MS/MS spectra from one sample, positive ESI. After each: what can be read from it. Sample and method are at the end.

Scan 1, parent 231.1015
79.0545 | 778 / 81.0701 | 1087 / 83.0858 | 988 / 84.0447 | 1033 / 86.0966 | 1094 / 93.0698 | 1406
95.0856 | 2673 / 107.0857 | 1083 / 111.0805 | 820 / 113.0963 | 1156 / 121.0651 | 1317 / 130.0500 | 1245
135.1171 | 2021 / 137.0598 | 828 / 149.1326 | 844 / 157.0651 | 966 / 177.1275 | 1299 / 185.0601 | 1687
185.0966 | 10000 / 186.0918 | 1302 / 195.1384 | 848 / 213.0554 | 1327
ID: Ion C14H15O3+; neutral C14H14O3, RDBE 8; structure open. tR 10 s.
Peaks:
79.0545 C6H7+
81.0701 C6H9+
83.0858 C6H11+
93.0698 C7H9+
95.0856 C7H11+
107.0857 C8H11+
111.0805 C7H11O+
121.0651 C8H9O+
137.0598 C8H9O2+ (loss of C6H6O)
157.0651 C11H9O+ (loss of C3H6O2)
185.0601 C12H9O2+ (loss of C2H6O)
185.0966 C13H13O+ (loss of CH2O2)

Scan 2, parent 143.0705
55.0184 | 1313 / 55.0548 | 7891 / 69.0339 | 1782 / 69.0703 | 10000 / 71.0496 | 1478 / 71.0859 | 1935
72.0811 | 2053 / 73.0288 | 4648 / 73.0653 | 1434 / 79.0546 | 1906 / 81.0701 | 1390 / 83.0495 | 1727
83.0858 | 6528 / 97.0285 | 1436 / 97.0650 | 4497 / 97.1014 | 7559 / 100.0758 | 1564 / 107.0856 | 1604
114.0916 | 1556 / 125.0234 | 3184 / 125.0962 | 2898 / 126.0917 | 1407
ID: Composition C7H11O3+; not identified further. Estimated probability 1.00. tR 11 s.
Peaks:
55.0184 C3H3O+ (loss of C4H8O2)
55.0548 C4H7+ (loss of C3H4O3)
69.0339 C4H5O+ (loss of C3H6O2)
69.0703 C5H9+ (loss of C2H2O3)
71.0496 C4H7O+ (loss of C3H4O2)
71.0859 C5H11+ (loss of C2O3)
73.0288 C3H5O2+ (loss of C4H6O)
73.0653 C4H9O+ (loss of C3H2O2)
79.0546 C6H7+ (loss of CH2O2 + H2O)
81.0701 C6H9+ (loss of CH2O3)
83.0495 C5H7O+ (loss of C2H4O2)
97.0285 C5H5O2+ (loss of C2H6O)
97.0650 C6H9O+ (loss of CH2O2)

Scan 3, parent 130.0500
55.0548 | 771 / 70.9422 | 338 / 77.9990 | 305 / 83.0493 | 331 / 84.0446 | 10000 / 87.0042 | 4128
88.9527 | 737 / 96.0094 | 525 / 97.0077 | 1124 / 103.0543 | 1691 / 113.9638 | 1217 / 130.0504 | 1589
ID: Composition C5H8NO3+; not identified further. Class: Carboxylic acids and derivatives. Possibly formed in the source. Estimated probability 0.97. tR 52 s.
Peaks:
55.0548 C4H7+ (loss of CHNO3)
84.0446 C4H6NO+ (loss of CH2O2)
130.0504 C5H8NO3+ precursor

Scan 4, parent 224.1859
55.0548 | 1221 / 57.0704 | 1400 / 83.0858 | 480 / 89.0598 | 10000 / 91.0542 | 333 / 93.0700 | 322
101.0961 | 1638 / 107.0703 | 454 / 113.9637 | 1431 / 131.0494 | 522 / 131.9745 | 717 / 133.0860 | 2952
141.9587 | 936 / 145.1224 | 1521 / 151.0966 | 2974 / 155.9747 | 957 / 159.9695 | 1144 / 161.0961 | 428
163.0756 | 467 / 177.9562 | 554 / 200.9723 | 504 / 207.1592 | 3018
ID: C10H22O4, seen as [M+NH4]+; assigned to Triethylene glycol monobutyl ether, CCCCOCCOCCOCCO. Class: Organooxygen compounds. Estimated probability 0.97. tR 164 s.
Peaks:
55.0548 C4H7+
57.0704 C4H9+
83.0858 C6H11+
89.0598 C4H9O2+
101.0961 C6H13O+
107.0703 C4H11O3+
145.1224 C8H17O2+ (loss of C2H9NO2)
151.0966 C6H15O4+ (loss of C4H11N)
207.1592 C10H23O4+ (loss of NH3)
Structure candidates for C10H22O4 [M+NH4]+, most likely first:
0.97 Triethylene glycol monobutyl ether, CCCCOCCOCCOCCO
0.03 other

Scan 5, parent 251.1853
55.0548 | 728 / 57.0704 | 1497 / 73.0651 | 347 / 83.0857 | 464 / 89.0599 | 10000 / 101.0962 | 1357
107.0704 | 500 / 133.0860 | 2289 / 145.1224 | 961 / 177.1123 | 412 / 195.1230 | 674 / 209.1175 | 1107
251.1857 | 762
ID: C12H26O5, seen as [M+H]+. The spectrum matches Tetraethyleneglycol monobutyl ether, CCCCOCCOCCOCCOCCO (MSI level 2). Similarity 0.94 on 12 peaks. tR 173 s.
Peaks:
55.0548 C4H7+
57.0704 C4H9+
73.0651 C4H9O+
83.0857 C6H11+
89.0599 C4H9O2+
101.0962 C6H13O+
107.0704 C4H11O3+
133.0860 C6H13O3+
145.1224 C8H17O2+
177.1123 C8H17O4+ (loss of C4H10O)
195.1230 C8H19O5+ (loss of C4H8)
251.1857 C12H27O5+ precursor

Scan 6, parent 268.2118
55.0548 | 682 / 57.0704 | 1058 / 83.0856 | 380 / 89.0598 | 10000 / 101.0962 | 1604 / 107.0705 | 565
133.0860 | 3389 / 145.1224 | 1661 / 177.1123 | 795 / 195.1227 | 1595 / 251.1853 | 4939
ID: C12H26O5, seen as [M+NH4]+; assigned to Tetraethyleneglycol monobutyl ether, CCCCOCCOCCOCCOCCO. Class: Organooxygen compounds. Estimated probability 0.91. tR 174 s.
Peaks:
55.0548 C4H7+
57.0704 C4H9+
89.0598 C4H9O2+
101.0962 C6H13O+
107.0705 C4H11O3+
133.0860 C6H13O3+
145.1224 C8H17O2+
195.1227 C8H19O5+ (loss of C4H11N)
251.1853 C12H27O5+ (loss of NH3)
Structure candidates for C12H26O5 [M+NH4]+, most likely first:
0.91 Tetraethyleneglycol monobutyl ether, CCCCOCCOCCOCCOCCO
0.09 other

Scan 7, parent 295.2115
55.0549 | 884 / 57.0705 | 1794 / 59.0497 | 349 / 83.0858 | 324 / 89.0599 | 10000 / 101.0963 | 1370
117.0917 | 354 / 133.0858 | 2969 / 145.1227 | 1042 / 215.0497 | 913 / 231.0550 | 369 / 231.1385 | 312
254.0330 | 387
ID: Composition C14H31O6+; not identified further. Class: Organooxygen compounds. Estimated probability 1.00. tR 181 s.
Peaks:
55.0549 C4H7+
57.0705 C4H9+
89.0599 C4H9O2+
101.0963 C6H13O+
133.0858 C6H13O3+
145.1227 C8H17O2+

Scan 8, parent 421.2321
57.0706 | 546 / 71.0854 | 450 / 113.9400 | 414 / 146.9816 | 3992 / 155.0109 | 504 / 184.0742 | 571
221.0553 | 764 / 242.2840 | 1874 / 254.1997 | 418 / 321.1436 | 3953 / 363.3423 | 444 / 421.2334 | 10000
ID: C18H39O7P, seen as [M+Na]+; assigned to Tri(butoxyethyl)phosphate, CCCCOCCOP(=O)(OCCOCCCC)OCCOCCCC. Class: Organic phosphoric acids and derivatives. Estimated probability 0.97. tR 318 s.
Peaks:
57.0706 C4H9+
71.0854 C5H11+
146.9816 C2H5NaO4P+
184.0742 C9H12O4+•
221.0553 C6H15NaO5P+
321.1436 C12H27NaO6P+
421.2334 C18H39NaO7P+ precursor
Structure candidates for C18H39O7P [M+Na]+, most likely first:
0.97 Tri(butoxyethyl)phosphate, CCCCOCCOP(=O)(OCCOCCCC)OCCOCCCC
0.03 other

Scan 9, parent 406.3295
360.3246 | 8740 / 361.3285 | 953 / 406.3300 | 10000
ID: Composition C23H45NNaO3+; not identified further. Estimated probability 0.92. tR 349 s.
Peaks:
360.3246 C22H43NNaO+ (loss of CH2O2)
406.3300 C23H45NNaO3+ precursor
Structure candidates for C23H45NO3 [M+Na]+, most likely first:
0.28 Serinolamide A, CCCCCCCCCCCCCC=CCCC(=O)N(C)C(CO)COC
0.04 11-(dodecanoylamino)undecanoic acid, CCCCCCCCCCCC(=O)NCCCCCCCCCCC(=O)O
0.68 other

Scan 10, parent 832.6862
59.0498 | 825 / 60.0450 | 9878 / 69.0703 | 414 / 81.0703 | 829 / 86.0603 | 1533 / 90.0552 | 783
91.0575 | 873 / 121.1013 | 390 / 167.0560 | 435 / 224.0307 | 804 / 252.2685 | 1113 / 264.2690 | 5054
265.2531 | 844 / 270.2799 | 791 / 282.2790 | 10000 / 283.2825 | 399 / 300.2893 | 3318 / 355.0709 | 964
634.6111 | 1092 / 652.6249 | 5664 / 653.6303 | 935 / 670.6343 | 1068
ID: C47H94NO10+; most likely C47H93NO10 as [M+H]+. No structure assigned. Class: Sphingolipids. Estimated probability 0.97. tR 453 s.
Peaks:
59.0498 C3H7O+
60.0450 C2H6NO+
69.0703 C5H9+
81.0703 C6H9+
86.0603 C4H8NO+
90.0552 C3H8NO2+
167.0560 C5H11O6+
252.2685 C17H34N+
264.2690 C18H34N+
265.2531 C18H33O+
270.2799 C17H36NO+
282.2790 C18H36NO+
300.2893 C18H38NO2+
634.6111 C41H80NO3+
652.6249 C41H82NO4+
670.6343 C41H84NO5+

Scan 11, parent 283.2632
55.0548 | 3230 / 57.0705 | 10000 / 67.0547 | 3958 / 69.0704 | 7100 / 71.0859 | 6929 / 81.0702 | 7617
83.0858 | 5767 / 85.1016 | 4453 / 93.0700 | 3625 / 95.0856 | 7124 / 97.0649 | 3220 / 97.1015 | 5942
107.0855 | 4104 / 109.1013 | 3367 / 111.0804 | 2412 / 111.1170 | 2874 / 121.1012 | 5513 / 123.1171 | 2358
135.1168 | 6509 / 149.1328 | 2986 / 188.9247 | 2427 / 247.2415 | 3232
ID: [M+H]+ of C18H34O2. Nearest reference: FA 18:1; the fit is partial. Belongs to fatty acid. tR 533 s.
Peaks:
55.0548 C4H7+
57.0705 C4H9+
67.0547 C5H7+
69.0704 C5H9+
71.0859 C5H11+
81.0702 C6H9+
83.0858 C6H11+
85.1016 C6H13+
93.0700 C7H9+
95.0856 C7H11+
97.0649 C6H9O+
97.1015 C7H13+
107.0855 C8H11+
109.1013 C8H13+
111.0804 C7H11O+
111.1170 C8H15+
121.1012 C9H13+
123.1171 C9H15+
135.1168 C10H15+
149.1328 C11H17+
247.2415 C18H31+ (loss of 2 H2O)

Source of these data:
MS platform: Q Exactive
Method: C18 positive ESI, Q Exactive
Run type: blank
Study: Amerindians UrbanizationGradient
Tags: feces, urine, skin, urban
Repository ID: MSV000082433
